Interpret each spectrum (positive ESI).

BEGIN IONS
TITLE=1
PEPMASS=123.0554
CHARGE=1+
68.050 6 C4H6N+ loss of C2HNO
80.050 94 C5H6N+ loss of HNCO
95.049 5
96.044 61 C5H6NO+ loss of HCN
106.029 8 C6H4NO+ loss of NH3
107.060 6
111.055 6
112.039 74
123.055 999 precursor
END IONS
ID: C6H7N2O+; most likely C6H6N2O as [M+H]+. No structure assigned. It comes off at 20 s.
Ranked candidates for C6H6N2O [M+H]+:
  0.38 Nicotinamide, NC(=O)c1cccnc1
  0.14 2-methanimidoylpyridin-3-ol, N=Cc1ncccc1O
  0.08 4H-pyrrolo[1,2-e][1,2,5]oxadiazine, C1=NOc2cccn2C1
  0.05 2-(methylideneamino)pyridin-3-ol, C=Nc1ncccc1O
  0.05 6-methanimidoylpyridin-3-ol, N=Cc1ccc(O)cn1
  0.30 other

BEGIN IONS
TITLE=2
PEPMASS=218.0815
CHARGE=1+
69.070 442
73.065 214
80.050 197 C5H6N+ loss of C7H6O3
81.034 334 C5H5O+ loss of C7H7NO2
82.945 283
83.049 242 C5H7O+ loss of C7H5NO2
88.076 279
94.065 257 C6H8N+ loss of C6H4O3
95.049 545 C6H7O+ loss of C6H5NO2
108.044 220 C6H6NO+ loss of C6H6O2
111.044 332 C6H7O2+ loss of C6H5NO
119.086 237 C9H11+ loss of C3HNO3
155.070 353
162.091 198 C10H12NO+ loss of C2O2
172.076 411 C11H10NO+ loss of CH2O2
173.081 491
175.086 280
176.071 500 C10H10NO2+ loss of C2H2O
190.086 393 C11H12NO2+ loss of CO
199.086 197
200.071 618 C12H10NO2+ loss of H2O
218.082 999 precursor
END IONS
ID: Ion formula C12H12NO3+; adduct and structure open. It comes off at 195 s.

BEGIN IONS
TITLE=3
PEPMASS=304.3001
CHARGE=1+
58.066 219 C3H8N+
90.977 66
91.054 629 C7H7+
92.058 31
212.238 311 C14H30N+ loss of C7H8
213.241 49
304.300 999 precursor
END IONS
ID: Ion formula C21H38N+; adduct and structure open. Likely class: Benzene and substituted derivatives. It comes off at 293 s.

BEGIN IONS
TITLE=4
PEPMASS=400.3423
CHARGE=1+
60.081 70 C3H10N+
74.097 116 C4H12N+
85.029 586 C4H5O2+
101.060 46 C5H9O2+
119.086 67 C9H11+
128.953 30
133.065 999 C9H9O+
251.128 86
283.264 166 C18H35O2+ loss of C5H11NO2
400.342 257 precursor
END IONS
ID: Ion formula C23H46NO4+; adduct and structure open. It comes off at 315 s.

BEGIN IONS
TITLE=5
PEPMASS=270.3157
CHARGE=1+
57.070 228 C4H9+
60.045 23
69.070 29 C5H9+
71.086 235 C5H11+ loss of C13H29N
81.070 34
83.086 36 C6H11+ loss of C12H29N
84.960 21
85.101 103 C6H13+ loss of C12H27N
95.085 20
123.117 32
125.028 20
126.055 26
252.204 25
254.103 26
270.316 999 precursor
END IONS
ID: Ion formula C18H40N+; adduct and structure open. It comes off at 333 s.

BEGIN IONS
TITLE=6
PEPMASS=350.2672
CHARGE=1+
57.070 611 C4H9+
69.070 90 C5H9+
71.086 507 C5H11+
83.086 120 C6H11+
85.101 461 C6H13+
89.060 724
103.075 86 C5H11O2+
133.086 226
149.023 216
150.027 79
151.097 999
166.132 68
185.154 135 C11H21O2+ loss of C8H16NNaO
194.117 194
201.117 73
222.113 121
304.261 356 C18H35NNaO+ loss of CH2O2
305.263 82
305.281 71
318.392 87
333.300 86
350.267 419 precursor
END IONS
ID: Ion formula C19H37NNaO3+; adduct and structure open. This ion alone may not settle the call. It comes off at 351 s.

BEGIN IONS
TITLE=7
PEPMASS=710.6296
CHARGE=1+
55.055 165 C4H7+
57.070 752 C4H9+
67.055 316 C5H7+
69.070 240 C5H9+
71.086 676 C5H11+
81.070 773 C6H9+
83.086 523 C6H11+
85.101 412 C6H13+
86.097 229
95.086 999 C7H11+
97.101 299 C7H13+
109.101 529 C8H13+
123.117 173 C9H15+
146.982 173
155.143 202 C10H19O+
183.175 297 C12H23O+
411.347 709 C25H47O4+
412.351 279
439.380 332 C27H51O4+
493.425 316 C31H57O4+
495.441 212 C31H59O4+
521.456 182 C33H61O4+ loss of C10H23NO2
END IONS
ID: Ion formula C43H84NO6+; adduct and structure open. It comes off at 413 s.

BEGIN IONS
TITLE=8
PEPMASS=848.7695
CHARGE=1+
55.055 281 C4H7+
57.070 656 C4H9+
67.055 529 C5H7+
69.070 669 C5H9+
71.086 585 C5H11+
79.055 111 C6H7+
81.070 902 C6H9+
83.086 528 C6H11+
85.101 275 C6H13+
93.070 206 C7H9+
95.086 999 C7H11+
97.101 370 C7H13+
107.086 136 C8H11+
109.101 601 C8H13+
111.117 146 C8H15+
121.101 329 C9H13+
123.117 312 C9H15+
135.117 240 C10H15+
265.253 147 C18H33O+
549.487 659 C35H65O4+
550.492 284
551.502 191
END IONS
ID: C53H102NO6+; most likely C53H98O6 as [M+NH4]+. No structure assigned. It comes off at 483 s.

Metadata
Sample origin: Homo sapiens
Mass spectrometer: Q Exactive
Sample metadata: material: human milk
Repository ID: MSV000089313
